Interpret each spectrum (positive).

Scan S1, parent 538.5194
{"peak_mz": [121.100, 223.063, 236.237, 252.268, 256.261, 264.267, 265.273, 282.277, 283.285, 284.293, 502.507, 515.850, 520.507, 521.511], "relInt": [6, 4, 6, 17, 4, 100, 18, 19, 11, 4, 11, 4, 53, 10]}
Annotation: [M+H]+ of Cer 18:1;O2/16:0, C34H67NO3 (rule-based lipid annotation). RT = 9.8 min.
Peaks:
520.507 C34H66NO2+ (loss of H2O)
282.277 C18H36NO+
264.267 C18H34N+
256.261 C16H34NO+
252.268 C17H34N+
236.237 C16H30N+
121.100 C9H13+

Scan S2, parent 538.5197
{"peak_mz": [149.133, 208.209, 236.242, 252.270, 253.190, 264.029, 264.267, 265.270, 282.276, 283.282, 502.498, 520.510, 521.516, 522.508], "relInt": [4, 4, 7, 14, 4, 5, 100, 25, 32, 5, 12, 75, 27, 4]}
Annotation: Head-group and chain ions give ceramide: Cer 18:1;O2/16:0, C34H67NO3, [M+H]+. RT = 9.8 min.
Peaks:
502.498 C34H64NO+ (loss of 2 H2O)
282.276 C18H36NO+
264.267 C18H34N+

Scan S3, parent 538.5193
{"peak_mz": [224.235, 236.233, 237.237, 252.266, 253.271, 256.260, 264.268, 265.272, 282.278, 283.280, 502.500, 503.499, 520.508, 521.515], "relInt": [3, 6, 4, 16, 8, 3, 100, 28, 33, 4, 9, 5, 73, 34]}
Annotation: [M+H]+ of Cer 18:1;O2/16:0, C34H67NO3 (rule-based lipid annotation). RT = 9.9 min.
Peaks:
520.508 C34H66NO2+ (loss of H2O)
282.278 C18H36NO+
264.268 C18H34N+
252.266 C17H34N+

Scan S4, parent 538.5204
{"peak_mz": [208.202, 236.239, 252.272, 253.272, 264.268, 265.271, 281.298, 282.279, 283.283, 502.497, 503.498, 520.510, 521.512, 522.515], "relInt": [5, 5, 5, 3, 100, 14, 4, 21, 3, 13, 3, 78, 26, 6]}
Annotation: Level 3: Cer 18:1;O2/16:0 | C34H67NO3 | [M+H]+. RT = 9.9 min.
Peaks:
502.497 C34H64NO+ (loss of 2 H2O)
282.279 C18H36NO+
264.268 C18H34N+

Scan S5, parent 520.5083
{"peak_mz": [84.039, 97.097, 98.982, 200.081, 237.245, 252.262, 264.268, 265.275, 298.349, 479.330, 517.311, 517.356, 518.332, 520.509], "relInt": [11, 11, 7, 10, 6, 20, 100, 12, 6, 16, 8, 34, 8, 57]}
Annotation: The ion is C34H66NO2+. Class: Sphingolipids. Confidence 0.99. RT = 9.9 min.
Peaks:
520.509 C34H66NO2+ precursor
264.268 C18H34N+

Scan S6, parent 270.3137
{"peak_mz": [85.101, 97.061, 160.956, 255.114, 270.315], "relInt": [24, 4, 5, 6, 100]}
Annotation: The ion is C18H40N+. Class: Organonitrogen compounds. Confidence 1.00. RT = 9.9 min.
Peaks:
270.315 C18H40N+ precursor
85.101 C6H13+

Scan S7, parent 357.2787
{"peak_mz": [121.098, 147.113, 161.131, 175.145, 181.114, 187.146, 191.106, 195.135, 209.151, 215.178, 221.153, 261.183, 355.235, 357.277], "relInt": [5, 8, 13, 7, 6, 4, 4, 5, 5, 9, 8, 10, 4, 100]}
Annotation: The ion is C24H37O2+. Class: Steroids and steroid derivatives. Confidence 0.97. RT = 10.2 min.
Peaks:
357.277 C24H37O2+ precursor
261.183 C17H25O2+ (loss of C7H12)
221.153 C14H21O2+
215.178 C16H23+
209.151 C13H21O2+
195.135 C12H19O2+
191.106 C12H15O2+
187.146 C14H19+
161.131 C12H17+

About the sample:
Organism: Homo sapiens
MS platform: maXis impact HD
Preparation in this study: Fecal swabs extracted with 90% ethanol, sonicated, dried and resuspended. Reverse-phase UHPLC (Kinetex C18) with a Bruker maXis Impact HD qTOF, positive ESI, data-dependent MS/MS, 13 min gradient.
Material: stool (fecal swab)
Extract: 90% ethanol-water
Method: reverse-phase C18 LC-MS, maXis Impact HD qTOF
Title: American Gut Phase 1 - Metabolomics
Keywords: human, stool, fecal, metabolome
